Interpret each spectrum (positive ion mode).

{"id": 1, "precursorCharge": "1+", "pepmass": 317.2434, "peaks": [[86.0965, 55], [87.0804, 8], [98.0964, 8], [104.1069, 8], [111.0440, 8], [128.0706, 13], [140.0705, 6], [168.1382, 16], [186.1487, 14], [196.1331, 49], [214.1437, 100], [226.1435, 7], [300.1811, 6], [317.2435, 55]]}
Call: C16H33N2O4+; most likely C16H32N2O4 as [M+H]+. No structure assigned. Class: Fatty Acyls. Estimated probability 0.91. Observed at 3.5 min.
Assigned peaks: m/z 86.0965 C5H12N+ | m/z 87.0804 C5H11O+ | m/z 98.0964 C6H12N+ | m/z 104.1069 C5H14NO+ | m/z 111.0440 C6H7O2+ | m/z 128.0706 C6H10NO2+ loss of C10H23NO2 | m/z 140.0705 C7H10NO2+ loss of C9H23NO2 | m/z 168.1382 C10H18NO+ loss of C6H15NO3 | m/z 186.1487 C10H20NO2+ loss of C6H13NO2 | m/z 214.1437 C11H20NO3+ loss of C5H13NO | m/z 317.2435 precursor
Chance of each structure for C16H32N2O4 [M+H]+: O=C(CCCCC(=O)NCCCCCO)NCCCCCO (in silico) 0.15 | other 0.85

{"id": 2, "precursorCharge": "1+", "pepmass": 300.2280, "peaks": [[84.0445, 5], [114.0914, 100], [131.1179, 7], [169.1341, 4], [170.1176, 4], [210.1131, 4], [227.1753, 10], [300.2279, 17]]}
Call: C15H30N3O3+; most likely C15H29N3O3 as [M+H]+. No structure assigned. Class: Carboxylic acids and derivatives. Estimated probability 0.94. Observed at 3.6 min.
Assigned peaks: m/z 84.0445 C4H6NO+ | m/z 114.0914 C6H12NO+ loss of C9H18N2O2 | m/z 131.1179 C6H15N2O+ loss of C9H15NO2 | m/z 169.1341 C9H17N2O+ loss of C6H13NO2 | m/z 170.1176 C9H16NO2+ loss of C6H14N2O | m/z 227.1753 C12H23N2O2+ loss of C3H7NO | m/z 300.2279 precursor

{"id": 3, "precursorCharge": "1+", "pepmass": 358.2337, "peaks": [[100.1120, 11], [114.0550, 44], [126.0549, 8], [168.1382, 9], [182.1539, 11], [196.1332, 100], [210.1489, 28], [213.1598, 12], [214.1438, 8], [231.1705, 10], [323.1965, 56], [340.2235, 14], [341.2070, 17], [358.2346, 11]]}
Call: C17H32N3O5+; most likely C17H31N3O5 as [M+H]+. No structure assigned. Estimated probability 0.95. Observed at 3.6 min.
Assigned peaks: m/z 100.1120 C6H14N+ | m/z 114.0550 C5H8NO2+ | m/z 126.0549 C6H8NO2+ | m/z 168.1382 C10H18NO+ loss of C7H14N2O4 | m/z 182.1539 C11H20NO+ loss of C6H12N2O4 | m/z 196.1332 C11H18NO2+ loss of C6H14N2O3 | m/z 210.1489 C12H20NO2+ loss of C5H12N2O3 | m/z 213.1598 C11H21N2O2+ loss of C6H11NO3 | m/z 214.1438 C11H20NO3+ loss of C6H12N2O2 | m/z 231.1705 C11H23N2O3+ loss of C6H9NO2 | m/z 323.1965 C17H27N2O4+ loss of H2O + NH3 | m/z 340.2235 C17H30N3O4+ loss of H2O | m/z 341.2070 C17H29N2O5+ loss of NH3 | m/z 358.2346 precursor

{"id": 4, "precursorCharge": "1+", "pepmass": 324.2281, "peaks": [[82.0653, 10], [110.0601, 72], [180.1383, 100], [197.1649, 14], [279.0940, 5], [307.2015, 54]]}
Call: The ion is C17H30N3O3+. Estimated probability 0.97. Observed at 3.7 min.
Assigned peaks: m/z 82.0653 C5H8N+ | m/z 110.0601 C6H8NO+ | m/z 180.1383 C11H18NO+ loss of C6H12N2O2 | m/z 197.1649 C11H21N2O+ loss of C6H9NO2 | m/z 307.2015 C17H27N2O3+ loss of NH3

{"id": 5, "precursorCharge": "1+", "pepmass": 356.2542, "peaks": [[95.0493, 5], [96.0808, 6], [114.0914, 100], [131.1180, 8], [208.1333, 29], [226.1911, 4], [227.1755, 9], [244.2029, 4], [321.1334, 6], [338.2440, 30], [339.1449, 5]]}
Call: C18H34N3O4+; most likely C18H33N3O4 as [M+H]+. No structure assigned. Estimated probability 0.94. Observed at 3.7 min.
Assigned peaks: m/z 95.0493 C6H7O+ | m/z 96.0808 C6H10N+ | m/z 114.0914 C6H12NO+ | m/z 131.1180 C6H15N2O+ | m/z 208.1333 C12H18NO2+ loss of C6H16N2O2 | m/z 226.1911 C12H24N3O+ loss of C6H10O3 | m/z 227.1755 C12H23N2O2+ loss of C6H11NO2 | m/z 244.2029 C12H26N3O2+ loss of C6H8O2 | m/z 338.2440 C18H32N3O3+ loss of H2O
Chance of each structure for C18H33N3O4 [M+H]+: CC(=O)CCCC(=O)NCCCCCC(=O)NCCCCCC(N)=O (in silico) 0.23 | other 0.77

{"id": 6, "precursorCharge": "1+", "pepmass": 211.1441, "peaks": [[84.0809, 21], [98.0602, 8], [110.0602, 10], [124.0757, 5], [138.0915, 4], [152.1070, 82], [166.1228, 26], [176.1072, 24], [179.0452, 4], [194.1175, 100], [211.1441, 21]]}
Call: The ion is C11H19N2O2+. Estimated probability 1.00. Observed at 3.8 min.
Assigned peaks: m/z 84.0809 C5H10N+ loss of C6H9NO2 | m/z 98.0602 C5H8NO+ loss of C6H11NO | m/z 110.0602 C6H8NO+ loss of C5H11NO | m/z 124.0757 C7H10NO+ loss of C4H9NO | m/z 138.0915 C8H12NO+ loss of C3H7NO | m/z 152.1070 C9H14NO+ loss of C2H5NO | m/z 166.1228 C10H16NO+ loss of CH3NO | m/z 176.1072 C11H14NO+ loss of H2O + NH3 | m/z 194.1175 C11H16NO2+ loss of NH3 | m/z 211.1441 precursor

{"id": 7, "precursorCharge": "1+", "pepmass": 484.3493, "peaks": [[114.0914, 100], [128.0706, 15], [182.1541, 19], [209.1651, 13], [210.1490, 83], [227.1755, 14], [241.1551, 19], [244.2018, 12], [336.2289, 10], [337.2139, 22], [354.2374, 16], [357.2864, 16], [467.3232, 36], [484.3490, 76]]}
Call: C24H46N5O5+; most likely C24H45N5O5 as [M+H]+. No structure assigned. Estimated probability 0.98. Observed at 4.0 min.
Assigned peaks: m/z 114.0914 C6H12NO+ | m/z 128.0706 C6H10NO2+ | m/z 182.1541 C11H20NO+ | m/z 209.1651 C12H21N2O+ | m/z 210.1490 C12H20NO2+ | m/z 227.1755 C12H23N2O2+ | m/z 241.1551 C12H21N2O3+ | m/z 244.2018 C12H26N3O2+ | m/z 336.2289 C18H30N3O3+ loss of C6H16N2O2 | m/z 357.2864 C18H37N4O3+ loss of C6H9NO2 | m/z 467.3232 C24H43N4O5+ loss of NH3 | m/z 484.3490 precursor

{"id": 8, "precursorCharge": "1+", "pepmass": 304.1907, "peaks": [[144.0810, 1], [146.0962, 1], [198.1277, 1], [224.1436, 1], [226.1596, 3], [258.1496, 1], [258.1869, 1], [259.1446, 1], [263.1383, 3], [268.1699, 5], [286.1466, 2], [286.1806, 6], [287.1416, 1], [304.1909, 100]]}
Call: The ion is C18H26NO3+. Estimated probability 0.99. Observed at 4.0 min.
Assigned peaks: m/z 144.0810 C10H10N+ loss of C8H16O3 | m/z 146.0962 C10H12N+ loss of C8H14O3 | m/z 198.1277 C14H16N+ loss of C4H10O3 | m/z 224.1436 C16H18N+ loss of C2H8O3 | m/z 226.1596 C16H20N+ loss of C2H6O3 | m/z 258.1496 C16H20NO2+ loss of C2H6O | m/z 268.1699 C18H22NO+ loss of 2 H2O | m/z 286.1806 C18H24NO2+ loss of H2O | m/z 304.1909 precursor

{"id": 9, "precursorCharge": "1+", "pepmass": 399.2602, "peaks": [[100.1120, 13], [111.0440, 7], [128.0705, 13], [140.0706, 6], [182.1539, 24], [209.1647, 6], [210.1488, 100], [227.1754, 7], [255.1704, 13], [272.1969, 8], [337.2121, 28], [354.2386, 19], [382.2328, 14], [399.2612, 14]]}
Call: The ion is C19H35N4O5+. Class: Carboxylic acids and derivatives. Estimated probability 0.99. Observed at 4.1 min.
Assigned peaks: m/z 100.1120 C6H14N+ | m/z 111.0440 C6H7O2+ | m/z 128.0705 C6H10NO2+ | m/z 140.0706 C7H10NO2+ | m/z 182.1539 C11H20NO+ | m/z 209.1647 C12H21N2O+ loss of C7H14N2O4 | m/z 210.1488 C12H20NO2+ loss of C7H15N3O3 | m/z 227.1754 C12H23N2O2+ loss of C7H12N2O3 | m/z 255.1704 C13H23N2O3+ loss of C6H12N2O2 | m/z 272.1969 C13H26N3O3+ loss of C6H9NO2 | m/z 337.2121 C18H29N2O4+ loss of CH6N2O | m/z 354.2386 C18H32N3O4+ loss of CH3NO | m/z 382.2328 C19H32N3O5+ loss of NH3 | m/z 399.2612 precursor

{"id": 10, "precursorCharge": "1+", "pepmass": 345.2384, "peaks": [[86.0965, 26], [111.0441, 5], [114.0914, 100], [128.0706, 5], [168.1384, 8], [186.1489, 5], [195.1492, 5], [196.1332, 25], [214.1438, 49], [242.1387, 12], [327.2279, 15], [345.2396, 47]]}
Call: The ion is C17H33N2O5+. Class: Fatty Acyls. Estimated probability 0.99. Observed at 4.1 min.
Assigned peaks: m/z 86.0965 C5H12N+ | m/z 111.0441 C6H7O2+ | m/z 114.0914 C6H12NO+ | m/z 128.0706 C6H10NO2+ | m/z 168.1384 C10H18NO+ loss of C7H15NO4 | m/z 186.1489 C10H20NO2+ loss of C7H13NO3 | m/z 195.1492 C11H19N2O+ loss of C6H14O4 | m/z 196.1332 C11H18NO2+ loss of C6H15NO3 | m/z 214.1438 C11H20NO3+ loss of C6H13NO2 | m/z 242.1387 C12H20NO4+ loss of C5H13NO | m/z 327.2279 C17H31N2O4+ loss of H2O | m/z 345.2396 precursor

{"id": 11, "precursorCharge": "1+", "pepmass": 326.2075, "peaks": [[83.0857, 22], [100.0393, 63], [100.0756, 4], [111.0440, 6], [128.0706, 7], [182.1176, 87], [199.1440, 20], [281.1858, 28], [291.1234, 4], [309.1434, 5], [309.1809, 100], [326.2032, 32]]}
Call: The ion is C16H28N3O4+. Class: Carboxylic acids and derivatives. Estimated probability 0.98. Observed at 4.1 min.
Assigned peaks: m/z 83.0857 C6H11+ | m/z 100.0393 C4H6NO2+ | m/z 100.0756 C5H10NO+ | m/z 111.0440 C6H7O2+ | m/z 128.0706 C6H10NO2+ loss of C10H18N2O2 | m/z 182.1176 C10H16NO2+ loss of C6H12N2O2 | m/z 199.1440 C10H19N2O2+ loss of C6H9NO2 | m/z 281.1858 C15H25N2O3+ loss of CH3NO | m/z 309.1809 C16H25N2O4+ loss of NH3

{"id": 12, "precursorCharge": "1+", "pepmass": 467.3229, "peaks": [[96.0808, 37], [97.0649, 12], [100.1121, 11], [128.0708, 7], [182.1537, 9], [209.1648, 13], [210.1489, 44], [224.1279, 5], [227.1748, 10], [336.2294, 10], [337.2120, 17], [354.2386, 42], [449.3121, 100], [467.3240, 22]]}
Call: C24H43N4O5+; most likely C24H42N4O5 as [M+H]+. No structure assigned. Class: Lactams. Estimated probability 0.89. Observed at 4.1 min.
Assigned peaks: m/z 96.0808 C6H10N+ | m/z 97.0649 C6H9O+ | m/z 100.1121 C6H14N+ | m/z 128.0708 C6H10NO2+ | m/z 182.1537 C11H20NO+ | m/z 209.1648 C12H21N2O+ | m/z 210.1489 C12H20NO2+ | m/z 224.1279 C12H18NO3+ | m/z 227.1748 C12H23N2O2+ | m/z 337.2120 C18H29N2O4+ loss of C6H14N2O | m/z 354.2386 C18H32N3O4+ loss of C6H11NO | m/z 449.3121 C24H41N4O4+ loss of H2O | m/z 467.3240 precursor

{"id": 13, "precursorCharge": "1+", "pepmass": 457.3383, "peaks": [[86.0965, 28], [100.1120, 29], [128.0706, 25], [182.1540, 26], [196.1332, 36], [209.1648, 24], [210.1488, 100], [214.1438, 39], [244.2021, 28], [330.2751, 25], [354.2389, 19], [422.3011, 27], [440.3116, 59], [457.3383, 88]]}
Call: The ion is C23H45N4O5+. Estimated probability 0.99. Observed at 4.2 min.
Assigned peaks: m/z 86.0965 C5H12N+ | m/z 100.1120 C6H14N+ | m/z 128.0706 C6H10NO2+ | m/z 182.1540 C11H20NO+ | m/z 196.1332 C11H18NO2+ | m/z 209.1648 C12H21N2O+ | m/z 210.1488 C12H20NO2+ | m/z 214.1438 C11H20NO3+ | m/z 244.2021 C12H26N3O2+ | m/z 330.2751 C17H36N3O3+ loss of C6H9NO2 | m/z 354.2389 C18H32N3O4+ loss of C5H13NO | m/z 422.3011 C23H40N3O4+ loss of H2O + NH3 | m/z 440.3116 C23H42N3O5+ loss of NH3 | m/z 457.3383 precursor

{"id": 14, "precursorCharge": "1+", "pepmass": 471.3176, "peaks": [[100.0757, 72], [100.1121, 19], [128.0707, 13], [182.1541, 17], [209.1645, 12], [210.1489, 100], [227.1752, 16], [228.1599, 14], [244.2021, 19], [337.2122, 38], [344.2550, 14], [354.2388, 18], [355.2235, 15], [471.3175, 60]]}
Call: C23H43N4O6+; most likely C23H42N4O6 as [M+H]+. No structure assigned. Estimated probability 0.87. Observed at 4.2 min.
Assigned peaks: m/z 100.0757 C5H10NO+ | m/z 100.1121 C6H14N+ | m/z 128.0707 C6H10NO2+ | m/z 182.1541 C11H20NO+ | m/z 209.1645 C12H21N2O+ | m/z 210.1489 C12H20NO2+ | m/z 227.1752 C12H23N2O2+ | m/z 228.1599 C12H22NO3+ | m/z 244.2021 C12H26N3O2+ | m/z 337.2122 C18H29N2O4+ loss of C5H14N2O2 | m/z 344.2550 C17H34N3O4+ loss of C6H9NO2 | m/z 354.2388 C18H32N3O4+ loss of C5H11NO2 | m/z 355.2235 C18H31N2O5+ loss of C5H12N2O | m/z 471.3175 precursor

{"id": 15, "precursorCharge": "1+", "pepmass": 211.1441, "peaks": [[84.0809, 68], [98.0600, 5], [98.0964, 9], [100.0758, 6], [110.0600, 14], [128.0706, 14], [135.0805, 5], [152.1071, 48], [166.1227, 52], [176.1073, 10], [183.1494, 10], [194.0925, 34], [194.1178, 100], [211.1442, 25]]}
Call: The ion is C11H19N2O2+. Estimated probability 1.00. Observed at 4.2 min.
Assigned peaks: m/z 84.0809 C5H10N+ loss of C6H9NO2 | m/z 98.0600 C5H8NO+ loss of C6H11NO | m/z 98.0964 C6H12N+ loss of C5H7NO2 | m/z 100.0758 C5H10NO+ loss of C6H9NO | m/z 110.0600 C6H8NO+ loss of C5H11NO | m/z 128.0706 C6H10NO2+ loss of C5H9N | m/z 135.0805 C9H11O+ loss of C2H8N2O | m/z 152.1071 C9H14NO+ loss of C2H5NO | m/z 166.1227 C10H16NO+ loss of CH3NO | m/z 176.1073 C11H14NO+ loss of H2O + NH3 | m/z 183.1494 C10H19N2O+ loss of CO | m/z 194.1178 C11H16NO2+ loss of NH3 | m/z 211.1442 precursor

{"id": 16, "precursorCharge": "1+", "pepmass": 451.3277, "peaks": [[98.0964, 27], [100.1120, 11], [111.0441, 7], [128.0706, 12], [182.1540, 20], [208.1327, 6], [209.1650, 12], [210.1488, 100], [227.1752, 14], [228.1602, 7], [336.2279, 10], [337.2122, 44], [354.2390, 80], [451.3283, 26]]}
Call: C24H43N4O4+; most likely C24H42N4O4 as [M+H]+. No structure assigned. Class: Lactams. Estimated probability 0.85. Observed at 4.2 min.
Assigned peaks: m/z 98.0964 C6H12N+ | m/z 100.1120 C6H14N+ | m/z 111.0441 C6H7O2+ | m/z 128.0706 C6H10NO2+ | m/z 182.1540 C11H20NO+ | m/z 208.1327 C12H18NO2+ | m/z 209.1650 C12H21N2O+ | m/z 210.1488 C12H20NO2+ | m/z 227.1752 C12H23N2O2+ | m/z 228.1602 C12H22NO3+ | m/z 336.2279 C18H30N3O3+ loss of C6H13NO | m/z 337.2122 C18H29N2O4+ loss of C6H14N2 | m/z 354.2390 C18H32N3O4+ loss of C6H11N | m/z 451.3283 precursor
Chance of each structure for C24H42N4O4 [M+H]+: O=C1CCCCC(=O)NCCCCCCNC(=O)CCCCC(=O)NCCCCC=CN1 (in silico) 0.15 | other 0.85

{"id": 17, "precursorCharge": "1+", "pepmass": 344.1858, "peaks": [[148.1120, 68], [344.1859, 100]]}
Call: Tentative composition C20H26NO4+. Estimated probability 0.83. Observed at 4.2 min.
Assigned peaks: m/z 148.1120 C10H14N+ loss of C10H12O4 | m/z 344.1859 precursor

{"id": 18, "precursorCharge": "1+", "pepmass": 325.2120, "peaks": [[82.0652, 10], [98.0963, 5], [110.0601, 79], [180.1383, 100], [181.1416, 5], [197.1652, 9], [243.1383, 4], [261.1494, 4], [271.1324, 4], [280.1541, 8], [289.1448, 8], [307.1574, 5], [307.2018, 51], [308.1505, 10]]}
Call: The ion is C17H29N2O4+. Estimated probability 0.99. Observed at 4.3 min.
Assigned peaks: m/z 82.0652 C5H8N+ | m/z 98.0963 C6H12N+ | m/z 110.0601 C6H8NO+ | m/z 180.1383 C11H18NO+ loss of C6H11NO3 | m/z 197.1652 C11H21N2O+ loss of C6H8O3 | m/z 243.1383 C16H19O2+ loss of CH10N2O2 | m/z 261.1494 C16H21O3+ loss of CH8N2O | m/z 280.1541 C15H22NO4+ loss of C2H7N | m/z 307.2018 C17H27N2O3+ loss of H2O

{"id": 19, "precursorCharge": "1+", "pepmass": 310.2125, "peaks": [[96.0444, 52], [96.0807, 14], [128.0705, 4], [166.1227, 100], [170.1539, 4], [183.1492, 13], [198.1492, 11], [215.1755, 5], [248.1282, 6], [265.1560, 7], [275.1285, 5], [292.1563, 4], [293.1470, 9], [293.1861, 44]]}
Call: The ion is C16H28N3O3+. Estimated probability 0.99. Observed at 4.3 min.
Assigned peaks: m/z 96.0444 C5H6NO+ | m/z 96.0807 C6H10N+ | m/z 128.0705 C6H10NO2+ loss of C10H18N2O | m/z 166.1227 C10H16NO+ loss of C6H12N2O2 | m/z 170.1539 C10H20NO+ loss of C6H8N2O2 | m/z 183.1492 C10H19N2O+ loss of C6H9NO2 | m/z 198.1492 C11H20NO2+ loss of C5H8N2O | m/z 215.1755 C11H23N2O2+ loss of C5H5NO | m/z 293.1861 C16H25N2O3+ loss of NH3

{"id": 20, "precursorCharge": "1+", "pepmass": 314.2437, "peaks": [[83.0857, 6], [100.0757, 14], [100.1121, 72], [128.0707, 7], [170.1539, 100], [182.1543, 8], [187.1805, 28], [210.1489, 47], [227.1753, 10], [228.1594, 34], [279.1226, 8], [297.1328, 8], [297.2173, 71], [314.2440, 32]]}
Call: C16H32N3O3+; most likely C16H31N3O3 as [M+H]+. No structure assigned. Class: Fatty Acyls. Estimated probability 0.93. Observed at 4.4 min.
Assigned peaks: m/z 83.0857 C6H11+ | m/z 100.0757 C5H10NO+ | m/z 100.1121 C6H14N+ | m/z 128.0707 C6H10NO2+ loss of C10H22N2O | m/z 170.1539 C10H20NO+ loss of C6H12N2O2 | m/z 182.1543 C11H20NO+ loss of C5H12N2O2 | m/z 187.1805 C10H23N2O+ loss of C6H9NO2 | m/z 210.1489 C12H20NO2+ loss of C4H12N2O | m/z 227.1753 C12H23N2O2+ loss of C4H9NO | m/z 228.1594 C12H22NO3+ loss of C4H10N2 | m/z 297.2173 C16H29N2O3+ loss of NH3 | m/z 314.2440 precursor

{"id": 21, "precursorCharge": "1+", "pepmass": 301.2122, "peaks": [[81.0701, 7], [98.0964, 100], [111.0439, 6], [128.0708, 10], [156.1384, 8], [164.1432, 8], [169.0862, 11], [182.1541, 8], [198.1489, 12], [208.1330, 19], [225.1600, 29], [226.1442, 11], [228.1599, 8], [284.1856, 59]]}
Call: The ion is C15H29N2O4+. Estimated probability 0.98. Observed at 4.4 min.
Assigned peaks: m/z 81.0701 C6H9+ | m/z 98.0964 C6H12N+ | m/z 111.0439 C6H7O2+ loss of C9H22N2O2 | m/z 128.0708 C6H10NO2+ loss of C9H19NO2 | m/z 156.1384 C9H18NO+ loss of C6H11NO3 | m/z 164.1432 C11H18N+ loss of C4H11NO4 | m/z 169.0862 C9H13O3+ loss of C6H16N2O | m/z 182.1541 C11H20NO+ loss of C4H9NO3 | m/z 198.1489 C11H20NO2+ loss of C4H9NO2 | m/z 208.1330 C12H18NO2+ loss of C3H11NO2 | m/z 225.1600 C12H21N2O2+ loss of C3H8O2 | m/z 226.1442 C12H20NO3+ loss of C3H9NO | m/z 228.1599 C12H22NO3+ loss of C3H7NO | m/z 284.1856 C15H26NO4+ loss of NH3

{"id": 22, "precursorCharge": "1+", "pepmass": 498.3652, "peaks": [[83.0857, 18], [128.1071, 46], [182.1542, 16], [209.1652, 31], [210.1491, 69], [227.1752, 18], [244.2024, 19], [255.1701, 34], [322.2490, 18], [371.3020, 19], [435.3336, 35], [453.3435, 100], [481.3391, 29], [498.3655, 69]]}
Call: C25H48N5O5+; most likely C25H47N5O5 as [M+H]+. No structure assigned. Estimated probability 0.96. Observed at 4.5 min.
Assigned peaks: m/z 83.0857 C6H11+ | m/z 128.1071 C7H14NO+ | m/z 182.1542 C11H20NO+ | m/z 209.1652 C12H21N2O+ | m/z 210.1491 C12H20NO2+ | m/z 227.1752 C12H23N2O2+ | m/z 244.2024 C12H26N3O2+ | m/z 255.1701 C13H23N2O3+ | m/z 322.2490 C18H32N3O2+ loss of C7H16N2O3 | m/z 371.3020 C19H39N4O3+ loss of C6H9NO2 | m/z 435.3336 C24H43N4O3+ loss of CH5NO2 | m/z 453.3435 C24H45N4O4+ loss of CH3NO | m/z 481.3391 C25H45N4O5+ loss of NH3 | m/z 498.3655 precursor

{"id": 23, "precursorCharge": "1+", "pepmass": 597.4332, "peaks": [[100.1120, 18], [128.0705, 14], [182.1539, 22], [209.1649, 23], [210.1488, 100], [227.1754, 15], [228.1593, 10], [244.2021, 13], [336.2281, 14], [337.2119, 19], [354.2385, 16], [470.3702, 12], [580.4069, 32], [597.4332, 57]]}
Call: C30H57N6O6+; most likely C30H56N6O6 as [M+H]+. No structure assigned. Class: Fatty Acyls. Estimated probability 0.95. Observed at 4.5 min.
Assigned peaks: m/z 100.1120 C6H14N+ | m/z 128.0705 C6H10NO2+ | m/z 182.1539 C11H20NO+ | m/z 209.1649 C12H21N2O+ | m/z 210.1488 C12H20NO2+ | m/z 227.1754 C12H23N2O2+ | m/z 228.1593 C12H22NO3+ | m/z 244.2021 C12H26N3O2+ | m/z 336.2281 C18H30N3O3+ | m/z 337.2119 C18H29N2O4+ | m/z 354.2385 C18H32N3O4+ | m/z 470.3702 C24H48N5O4+ loss of C6H9NO2 | m/z 580.4069 C30H54N5O6+ loss of NH3 | m/z 597.4332 precursor
Chance of each structure for C30H56N6O6 [M+H]+: NC(=O)CCCCC(=O)NCCCCCCNC(=O)CCCCC(=O)NCCCCCCNC(=O)CCCCC(N)=O (in silico) 0.14 | other 0.86

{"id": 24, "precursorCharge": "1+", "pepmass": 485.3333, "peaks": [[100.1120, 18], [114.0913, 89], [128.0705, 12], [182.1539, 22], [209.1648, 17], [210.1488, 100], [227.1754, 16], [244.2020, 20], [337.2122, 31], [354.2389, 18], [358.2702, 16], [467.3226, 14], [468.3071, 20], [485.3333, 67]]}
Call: The ion is C24H45N4O6+. Class: Fatty Acyls. Estimated probability 0.98. Observed at 4.6 min.
Assigned peaks: m/z 100.1120 C6H14N+ | m/z 114.0913 C6H12NO+ | m/z 128.0705 C6H10NO2+ | m/z 182.1539 C11H20NO+ | m/z 209.1648 C12H21N2O+ | m/z 210.1488 C12H20NO2+ | m/z 227.1754 C12H23N2O2+ | m/z 244.2020 C12H26N3O2+ | m/z 337.2122 C18H29N2O4+ loss of C6H16N2O2 | m/z 354.2389 C18H32N3O4+ loss of C6H13NO2 | m/z 358.2702 C18H36N3O4+ loss of C6H9NO2 | m/z 467.3226 C24H43N4O5+ loss of H2O | m/z 468.3071 C24H42N3O6+ loss of NH3 | m/z 485.3333 precursor

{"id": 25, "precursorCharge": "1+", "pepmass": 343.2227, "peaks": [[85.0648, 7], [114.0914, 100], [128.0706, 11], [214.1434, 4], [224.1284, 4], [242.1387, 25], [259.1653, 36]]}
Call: C17H31N2O5+; most likely C17H30N2O5 as [M+H]+. No structure assigned. Estimated probability 0.97. Observed at 4.6 min.
Assigned peaks: m/z 85.0648 C5H9O+ | m/z 114.0914 C6H12NO+ | m/z 128.0706 C6H10NO2+ | m/z 214.1434 C11H20NO3+ loss of C6H11NO2 | m/z 224.1284 C12H18NO3+ loss of C5H13NO2 | m/z 242.1387 C12H20NO4+ loss of C5H11NO | m/z 259.1653 C12H23N2O4+ loss of C5H8O

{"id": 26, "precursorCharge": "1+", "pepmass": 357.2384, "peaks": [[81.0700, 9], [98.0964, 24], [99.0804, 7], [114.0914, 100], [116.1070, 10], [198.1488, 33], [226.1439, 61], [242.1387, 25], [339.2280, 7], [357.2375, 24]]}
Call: The ion is C18H33N2O5+. Class: Fatty Acyls. Estimated probability 0.99. Observed at 4.6 min.
Assigned peaks: m/z 81.0700 C6H9+ | m/z 98.0964 C6H12N+ | m/z 99.0804 C6H11O+ | m/z 114.0914 C6H12NO+ | m/z 116.1070 C6H14NO+ | m/z 198.1488 C11H20NO2+ loss of C7H13NO3 | m/z 226.1439 C12H20NO3+ loss of C6H13NO2 | m/z 242.1387 C12H20NO4+ loss of C6H13NO | m/z 339.2280 C18H31N2O4+ loss of H2O | m/z 357.2375 precursor

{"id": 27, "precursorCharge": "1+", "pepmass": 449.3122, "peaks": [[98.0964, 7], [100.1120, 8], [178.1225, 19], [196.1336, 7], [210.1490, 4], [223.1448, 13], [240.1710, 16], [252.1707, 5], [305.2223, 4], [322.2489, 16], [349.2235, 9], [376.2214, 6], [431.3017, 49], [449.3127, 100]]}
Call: The ion is C24H41N4O4+. Estimated probability 0.99. Observed at 4.6 min.
Assigned peaks: m/z 98.0964 C6H12N+ | m/z 100.1120 C6H14N+ | m/z 178.1225 C11H16NO+ | m/z 196.1336 C11H18NO2+ | m/z 210.1490 C12H20NO2+ | m/z 223.1448 C12H19N2O2+ | m/z 240.1710 C12H22N3O2+ | m/z 252.1707 C13H22N3O2+ loss of C11H19NO2 | m/z 305.2223 C18H29N2O2+ loss of C6H12N2O2 | m/z 322.2489 C18H32N3O2+ loss of C6H9NO2 | m/z 349.2235 C18H29N4O3+ loss of C6H12O | m/z 431.3017 C24H39N4O3+ loss of H2O | m/z 449.3127 precursor

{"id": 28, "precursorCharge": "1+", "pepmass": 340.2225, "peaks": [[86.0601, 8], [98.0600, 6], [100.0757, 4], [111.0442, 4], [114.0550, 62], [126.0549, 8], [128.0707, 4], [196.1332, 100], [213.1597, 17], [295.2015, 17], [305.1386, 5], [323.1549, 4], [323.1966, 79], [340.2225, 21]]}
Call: Tentative composition C17H30N3O4+. Estimated probability 0.85. Observed at 4.7 min.
Assigned peaks: m/z 86.0601 C4H8NO+ | m/z 98.0600 C5H8NO+ | m/z 100.0757 C5H10NO+ | m/z 111.0442 C6H7O2+ | m/z 114.0550 C5H8NO2+ | m/z 126.0549 C6H8NO2+ | m/z 128.0707 C6H10NO2+ | m/z 196.1332 C11H18NO2+ loss of C6H12N2O2 | m/z 213.1597 C11H21N2O2+ loss of C6H9NO2 | m/z 295.2015 C16H27N2O3+ loss of CH3NO | m/z 323.1966 C17H27N2O4+ loss of NH3 | m/z 340.2225 precursor

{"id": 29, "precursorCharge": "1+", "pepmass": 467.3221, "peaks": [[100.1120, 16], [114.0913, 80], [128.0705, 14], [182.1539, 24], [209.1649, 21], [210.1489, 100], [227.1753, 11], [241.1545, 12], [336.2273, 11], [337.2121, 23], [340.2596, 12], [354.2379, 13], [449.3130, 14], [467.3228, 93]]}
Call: C24H43N4O5+; most likely C24H42N4O5 as [M+H]+. No structure assigned. Estimated probability 0.82. Observed at 4.7 min.
Assigned peaks: m/z 100.1120 C6H14N+ | m/z 114.0913 C6H12NO+ | m/z 128.0705 C6H10NO2+ | m/z 182.1539 C11H20NO+ | m/z 209.1649 C12H21N2O+ | m/z 210.1489 C12H20NO2+ | m/z 227.1753 C12H23N2O2+ | m/z 241.1545 C12H21N2O3+ | m/z 337.2121 C18H29N2O4+ loss of C6H14N2O | m/z 340.2596 C18H34N3O3+ loss of C6H9NO2 | m/z 354.2379 C18H32N3O4+ loss of C6H11NO | m/z 449.3130 C24H41N4O4+ loss of H2O | m/z 467.3228 precursor

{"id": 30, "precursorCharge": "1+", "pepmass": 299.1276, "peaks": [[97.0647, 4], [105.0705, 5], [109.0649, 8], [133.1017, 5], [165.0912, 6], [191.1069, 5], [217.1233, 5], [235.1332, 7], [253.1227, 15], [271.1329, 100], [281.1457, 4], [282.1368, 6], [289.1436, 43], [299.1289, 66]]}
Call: The ion is C18H19O4+. Estimated probability 0.91. Observed at 4.8 min.
Assigned peaks: m/z 97.0647 C6H9O+ | m/z 105.0705 C8H9+ loss of C10H10O4 | m/z 109.0649 C7H9O+ loss of C11H10O3 | m/z 133.1017 C10H13+ loss of C8H6O4 | m/z 165.0912 C10H13O2+ loss of C8H6O2 | m/z 191.1069 C12H15O2+ loss of C6H4O2 | m/z 217.1233 C14H17O2+ loss of C4H2O2 | m/z 253.1227 C17H17O2+ loss of CH2O2 | m/z 271.1329 C17H19O3+ loss of CO | m/z 299.1289 precursor

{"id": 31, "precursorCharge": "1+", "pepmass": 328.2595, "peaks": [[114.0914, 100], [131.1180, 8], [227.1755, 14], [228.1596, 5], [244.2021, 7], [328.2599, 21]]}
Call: The ion is C17H34N3O3+. Class: Fatty Acyls. Estimated probability 0.99. Observed at 4.9 min.
Assigned peaks: m/z 114.0914 C6H12NO+ | m/z 131.1180 C6H15N2O+ loss of C11H19NO2 | m/z 227.1755 C12H23N2O2+ loss of C5H11NO | m/z 228.1596 C12H22NO3+ loss of C5H12N2 | m/z 244.2021 C12H26N3O2+ loss of C5H8O | m/z 328.2599 precursor

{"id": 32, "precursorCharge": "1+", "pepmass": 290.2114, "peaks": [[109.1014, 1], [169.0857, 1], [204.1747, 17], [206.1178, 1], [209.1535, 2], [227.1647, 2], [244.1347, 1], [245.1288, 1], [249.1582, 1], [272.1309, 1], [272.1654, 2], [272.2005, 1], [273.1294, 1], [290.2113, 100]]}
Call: The ion is C18H28NO2+. Estimated probability 0.99. Observed at 4.9 min.
Assigned peaks: m/z 109.1014 C8H13+ loss of C10H15NO2 | m/z 204.1747 C14H22N+ loss of C4H6O2 | m/z 206.1178 C12H16NO2+ loss of C6H12 | m/z 209.1535 C13H21O2+ loss of C5H7N | m/z 272.2005 C18H26NO+ loss of H2O | m/z 290.2113 precursor

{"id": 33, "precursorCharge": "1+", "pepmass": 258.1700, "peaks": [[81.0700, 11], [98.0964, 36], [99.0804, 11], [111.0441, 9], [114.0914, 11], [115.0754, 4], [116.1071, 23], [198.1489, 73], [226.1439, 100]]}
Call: The ion is C13H24NO4+. Class: Fatty Acyls. Estimated probability 1.00. Observed at 5.0 min.
Assigned peaks: m/z 81.0700 C6H9+ loss of C7H15NO4 | m/z 98.0964 C6H12N+ loss of C7H12O4 | m/z 99.0804 C6H11O+ loss of C7H13NO3 | m/z 111.0441 C6H7O2+ loss of C7H17NO2 | m/z 114.0914 C6H12NO+ loss of C7H12O3 | m/z 115.0754 C6H11O2+ loss of C7H13NO2 | m/z 116.1071 C6H14NO+ loss of C7H10O3 | m/z 198.1489 C11H20NO2+ loss of C2H4O2 | m/z 226.1439 C12H20NO3+ loss of CH4O

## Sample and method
Source given for the study: environmental samples
MS platform: Q Exactive
Method: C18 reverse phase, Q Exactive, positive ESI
Extract: solid phase extraction (PPL), methanol
Material: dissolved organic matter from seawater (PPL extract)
Title: Lab ETNP 2017 and 2018
Tags: DOM, marine metabolomes
